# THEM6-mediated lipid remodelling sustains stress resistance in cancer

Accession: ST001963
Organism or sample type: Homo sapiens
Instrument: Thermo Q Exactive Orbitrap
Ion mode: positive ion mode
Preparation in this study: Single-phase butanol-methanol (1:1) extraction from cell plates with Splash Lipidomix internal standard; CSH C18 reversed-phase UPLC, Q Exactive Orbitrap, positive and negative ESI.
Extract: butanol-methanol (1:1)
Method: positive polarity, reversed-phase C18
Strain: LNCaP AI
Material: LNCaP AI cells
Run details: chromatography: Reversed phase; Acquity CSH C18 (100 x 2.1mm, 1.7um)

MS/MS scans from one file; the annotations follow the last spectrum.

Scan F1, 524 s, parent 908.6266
631.5665 100 C41H75O4+
Scan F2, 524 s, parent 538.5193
264.2688 100 C18H34N+
282.2792 14 C18H36NO+
252.2686 9 C17H34N+
520.5094 8 C34H66NO2+
502.4988 3
Scan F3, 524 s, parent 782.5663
146.9820 100 C2H5NaO4P+
599.5014 96
723.4943 56 C39H73NaO8P+
782.5682 42 C42H82NNaO8P+ (precursor)
86.0965 34 C5H12N+
577.5206 28 C37H69O4+
184.0734 20
467.2546 3
Scan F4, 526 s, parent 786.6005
184.0735 100 C5H15NO4P+
Scan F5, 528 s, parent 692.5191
551.5048 100 C35H67O4+
577.5216 15
184.0737 11 C5H15NO4P+
71.0859 4
83.0858 3
239.2366 3
81.0700 3
Scan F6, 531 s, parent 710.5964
264.2687 100 C18H34N+
284.2975 6
530.5276 6 C36H68NO+
710.5942 4 C42H80NO7+ (precursor)
282.2788 4 C18H36NO+
471.8504 4
242.7491 4
319.9606 3
191.9498 3
348.3485 3
Scan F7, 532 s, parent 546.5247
262.2530 100 C18H32N+
280.2633 15 C18H34NO+
250.2526 10 C17H32N+
264.2686 6 C18H34N+
546.5243 6 C36H68NO2+ (precursor)
Scan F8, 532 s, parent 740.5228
164.0085 100 C2H8NNaO4P+
599.5038 51
577.5193 38
120.9663 32
740.5196 27 C39H76NNaO8P+ (precursor)
697.4746 24
145.9973 4
Scan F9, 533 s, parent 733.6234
184.0735 100 C5H15NO4P+
185.0772 4
Scan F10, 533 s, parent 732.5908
184.0735 100 C5H15NO4P+
Scan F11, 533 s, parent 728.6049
264.2686 100 C18H34N+
364.2954 21
548.5418 14 C36H70NO2+
363.2911 12 C23H39O3+
365.3000 12
236.2377 12 C16H30N+
282.2801 8 C18H36NO+
710.5893 8
252.2694 8 C17H34N+
530.5292 7 C36H68NO+
Scan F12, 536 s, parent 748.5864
184.0736 100 C5H15NO4P+
Scan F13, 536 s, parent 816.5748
631.5667 100 C41H75O4+
184.0735 15
95.0857 7 C7H11+
185.0769 6
186.0782 6
81.0700 5 C6H9+
109.1013 5 C8H13+
83.0856 3
Scan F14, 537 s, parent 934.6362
657.5828 100 C43H77O4+
544.2746 4
341.3057 4
340.2957 3
Scan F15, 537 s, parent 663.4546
495.2664 100 C30H40O4P+
551.3292 89 C34H48O4P+
607.3917 42 C38H56O4P+
439.2037 16 C26H32O4P+
663.4541 9 C42H64O4P+ (precursor)
Scan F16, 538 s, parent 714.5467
325.2736 100 C20H37O3+
337.2734 32 C21H37O3+
390.2780 28
339.2895 12 C21H39O3+
341.6595 10
109.1012 8 C8H13+
579.9692 7
474.4164 6
95.0859 6 C7H11+
71.9909 5
52.0318 5
64.9281 5
Scan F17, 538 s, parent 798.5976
184.0736 100 C5H15NO4P+
185.0771 3
Scan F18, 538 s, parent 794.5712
184.0735 100 C5H15NO4P+
653.5507 8 C43H73O4+
Scan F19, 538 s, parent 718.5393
577.5200 100 C37H69O4+
184.0736 6 C5H15NO4P+
95.0857 5 C7H11+
265.2527 4 C18H33O+
239.2373 4 C16H31O+
81.0700 4
83.0857 3
Scan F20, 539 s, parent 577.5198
577.5190 100 C37H69O4+ (precursor)
95.0857 20 C7H11+
57.0703 18 C4H9+
83.0857 18 C6H11+
81.0701 18 C6H9+
97.1013 16 C7H13+
71.0858 16 C5H11+
109.1015 13 C8H13+
85.1013 11 C6H13+
265.2534 11 C18H33O+
67.0545 10 C5H7+
239.2368 9 C16H31O+
135.1173 8 C10H15+
111.1169 5 C8H15+
69.0701 5 C5H9+
123.1173 3 C9H15+
498.7753 3
547.9879 3

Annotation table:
F1 (908.6266): Level 3: PI 38:2 | C47H87O13P | [M+NH4]+. Sum composition; the individual chains are not resolved.
F2 (538.5193): Lipid: Cer 18:1;O2/16:0 (C34H67NO3, [M+H]+). Double-bond positions are not determined.
F3 (782.5663): [M+Na]+ of PC 34:1, C42H82NO8P. Estimated probability 0.96.
F4 (786.6005): Composition C44H85NO8P+; not identified further.
F5 (692.5191): Composition C37H75NO8P+; not identified further. Estimated probability 0.95.
F6 (710.5964): C42H80NO7+; most likely C42H81NO8 as [M+H-H2O]+. No structure assigned. Class: Sphingolipids. Estimated probability 0.96.
F7 (546.5247): Composition C36H68NO2+; not identified further.
F8 (740.5228): C39H76NNaO8P+; most likely C39H76NO8P as [M+Na]+. No structure assigned. Estimated probability 0.92.
F9 (733.6234): C41H86N2O6P+; most likely C41H85N2O6P as [M+H]+. No structure assigned.
F10 (732.5908): C41H83NO7P+; most likely C41H82NO7P as [M+H]+. No structure assigned. Class: Glycerophospholipids.
F11 (728.6049): Level 3: HexCer 18:1;O2/18:0 | C42H81NO8 | [M+H]+. Double-bond positions are not determined.
F12 (748.5864): C41H83NO8P+; most likely C41H82NO8P as [M+H]+. No structure assigned.
F13 (816.5748): PS 38:2, C44H82NO10P, [M+H]+; phosphatidylserine by its class-specific fragments.
F14 (934.6362): [M+NH4]+ of PI 40:3, C49H89O13P (rule-based lipid annotation).
F15 (663.4546): C42H63O4P, seen as [M+H]+. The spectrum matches Tris(2,4-di-tert-butylphenyl)phosphate, CC(C)(C)c1ccc(OP(=O)(Oc2ccc(C(C)(C)C)cc2C(C)(C)C)Oc2ccc(C(C)(C)C)cc2C(C)(C)C)c(C(C)(C)C)c1 (MSI level 2).
F16 (714.5467): Composition C40H77NO7P+; not identified further. Class: Glycerophospholipids. Estimated probability 1.00.
F17 (798.5976): Composition C45H85NO8P+; not identified further.
F18 (794.5712): Composition C45H81NO8P+; not identified further.
F19 (718.5393): Composition C39H77NO8P+; not identified further.
F20 (577.5198): Composition C37H69O4+; not identified further.
